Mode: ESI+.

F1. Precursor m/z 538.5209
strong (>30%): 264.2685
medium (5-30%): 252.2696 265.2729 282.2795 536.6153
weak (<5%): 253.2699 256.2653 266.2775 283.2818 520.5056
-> Head-group and chain ions give ceramide: Cer 18:1;O2/16:0, C34H67NO3, [M+H]+. Double-bond positions are not determined. It comes off at 684 s.
Peaks: 282.2795 C18H36NO+; 264.2685 C18H34N+; 252.2696 C17H34N+

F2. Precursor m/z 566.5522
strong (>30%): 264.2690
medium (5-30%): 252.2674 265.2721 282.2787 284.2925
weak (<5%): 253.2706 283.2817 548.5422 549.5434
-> Cer 18:1;O2/18:0, C36H71NO3, [M+H]+; ceramide by its class-specific fragments. It comes off at 725 s.
Peaks: 548.5422 C36H70NO2+ loss of H2O; 282.2787 C18H36NO+; 264.2690 C18H34N+

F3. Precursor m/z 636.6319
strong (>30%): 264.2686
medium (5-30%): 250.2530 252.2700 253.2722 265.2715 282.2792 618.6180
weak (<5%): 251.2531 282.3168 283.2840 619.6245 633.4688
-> ceramide; Cer 18:1;O2/23:0; C41H81NO3; [M+H]+. Double-bond positions are not determined. It comes off at 770 s.
Peaks: 618.6180 C41H80NO2+ loss of H2O; 282.2792 C18H36NO+; 264.2686 C18H34N+; 250.2530 C17H32N+

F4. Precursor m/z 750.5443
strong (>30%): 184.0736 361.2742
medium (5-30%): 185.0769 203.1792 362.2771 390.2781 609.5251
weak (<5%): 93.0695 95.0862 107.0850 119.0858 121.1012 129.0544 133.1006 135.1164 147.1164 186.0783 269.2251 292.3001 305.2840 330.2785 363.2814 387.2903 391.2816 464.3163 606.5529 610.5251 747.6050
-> Composition C43H77NO7P+; not identified further. Likely class: Glycerophospholipids. Estimated probability 0.96. It comes off at 589 s.
Peaks: 609.5251 C41H69O3+; 361.2742 C23H37O3+; 292.3001 C20H38N+; 203.1792 C15H23+; 184.0736 C5H15NO4P+; 119.0858 C9H11+

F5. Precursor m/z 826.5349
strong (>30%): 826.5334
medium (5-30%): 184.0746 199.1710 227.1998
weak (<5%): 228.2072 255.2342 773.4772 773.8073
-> phosphatidylcholine; PC 40:10; C48H76NO8P; [M+H]+. Only the total of carbons and double bonds is known. It comes off at 674 s.

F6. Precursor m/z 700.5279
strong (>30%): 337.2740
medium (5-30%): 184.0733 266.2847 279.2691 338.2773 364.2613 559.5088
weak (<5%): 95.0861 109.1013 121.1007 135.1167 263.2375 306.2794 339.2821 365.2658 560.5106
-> Composition C39H75NO7P+; not identified further. Likely class: Glycerophospholipids. Estimated probability 1.00. It comes off at 593 s.
Peaks: 559.5088 C37H67O3+; 364.2613 C18H39NO4P+; 337.2740 C21H37O3+; 279.2691 C19H35O+; 266.2847 C18H36N+; 263.2375 C18H31O+; 184.0733 C5H15NO4P+

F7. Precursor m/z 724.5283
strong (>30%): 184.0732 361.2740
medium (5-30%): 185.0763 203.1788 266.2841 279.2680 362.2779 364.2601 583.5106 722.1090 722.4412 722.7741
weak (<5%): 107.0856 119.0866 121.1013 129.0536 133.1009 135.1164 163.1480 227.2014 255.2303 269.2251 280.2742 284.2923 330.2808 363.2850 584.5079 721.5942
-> Composition C41H75NO7P+; not identified further. Likely class: Glycerophospholipids. Estimated probability 1.00. It comes off at 583 s.
Peaks: 583.5106 C39H67O3+; 364.2601 C18H39NO4P+; 361.2740 C23H37O3+; 330.2808 C22H36NO+; 279.2680 C19H35O+; 266.2841 C18H36N+; 227.2014 C14H27O2+; 203.1788 C15H23+; 184.0732 C5H15NO4P+; 121.1013 C9H13+; 119.0866 C9H11+

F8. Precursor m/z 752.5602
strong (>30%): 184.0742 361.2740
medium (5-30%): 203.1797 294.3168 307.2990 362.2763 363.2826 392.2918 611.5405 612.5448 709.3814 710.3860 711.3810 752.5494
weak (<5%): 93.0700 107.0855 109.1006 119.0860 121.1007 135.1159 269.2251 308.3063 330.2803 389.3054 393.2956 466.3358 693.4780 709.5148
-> Composition C43H79NO7P+; not identified further. Likely class: Glycerophospholipids. Estimated probability 1.00. It comes off at 785 s.
Peaks: 611.5405 C41H71O3+; 392.2918 C20H43NO4P+; 389.3054 C25H41O3+; 361.2740 C23H37O3+; 307.2990 C21H39O+; 294.3168 C20H40N+; 203.1797 C15H23+; 184.0742 C5H15NO4P+

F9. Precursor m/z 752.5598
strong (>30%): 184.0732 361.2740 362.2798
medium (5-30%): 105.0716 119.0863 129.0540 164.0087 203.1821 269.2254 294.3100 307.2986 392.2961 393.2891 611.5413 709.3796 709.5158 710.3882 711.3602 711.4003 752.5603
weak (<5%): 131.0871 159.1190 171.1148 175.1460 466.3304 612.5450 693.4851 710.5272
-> Composition C43H79NO7P+; not identified further. Likely class: Glycerophospholipids. Estimated probability 0.98. It comes off at 782 s.
Peaks: 752.5603 precursor; 709.5158 C41H74O7P+ loss of C2H5N; 693.4851 C40H70O7P+ loss of C3H9N; 611.5413 C41H71O3+; 466.3304 C23H49NO6P+; 392.2961 C27H38NO+; 361.2740 C23H37O3+; 184.0732 C5H15NO4P+; 129.0540 C6H9O3+; 119.0863 C9H11+

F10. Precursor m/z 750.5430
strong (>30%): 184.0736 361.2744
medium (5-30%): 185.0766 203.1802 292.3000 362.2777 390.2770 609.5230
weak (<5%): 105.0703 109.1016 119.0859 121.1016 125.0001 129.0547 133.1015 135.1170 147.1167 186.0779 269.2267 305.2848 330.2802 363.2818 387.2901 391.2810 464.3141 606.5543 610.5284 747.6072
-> Composition C43H77NO7P+; not identified further. Likely class: Glycerophospholipids. Estimated probability 0.99. It comes off at 588 s.
Peaks: 390.2770 C20H41NO4P+; 361.2744 C23H37O3+; 305.2848 C21H37O+; 292.3000 C20H38N+; 269.2267 C20H29+; 203.1802 C15H23+; 184.0736 C5H15NO4P+

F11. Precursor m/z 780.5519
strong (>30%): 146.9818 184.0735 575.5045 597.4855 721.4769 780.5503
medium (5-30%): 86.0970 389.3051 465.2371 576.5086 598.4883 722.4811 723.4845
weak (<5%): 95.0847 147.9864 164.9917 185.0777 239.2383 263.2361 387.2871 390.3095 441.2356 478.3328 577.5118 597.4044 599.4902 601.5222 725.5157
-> Composition C42H80NNaO8P+; not identified further. Likely class: Glycerophospholipids. Estimated probability 0.98. It comes off at 789 s.
Peaks: 780.5503 precursor; 721.4769 C39H71NaO8P+ loss of C3H9N; 575.5045 C37H67O4+; 465.2371 C23H39NaO6P+; 389.3051 C25H41O3+; 387.2871 C23H40NaO3+; 164.9917 C2H7NaO5P+; 146.9818 C2H5NaO4P+; 86.0970 C5H12N+

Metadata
Source given for the study: food metagenome
MS platform: maXis
Run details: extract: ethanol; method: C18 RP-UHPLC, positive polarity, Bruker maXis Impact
Dataset: GFOP - Food - Plate5 meat
Tags: Global FoodOmics, food, metabolome, meat, raw, microbiome
MassIVE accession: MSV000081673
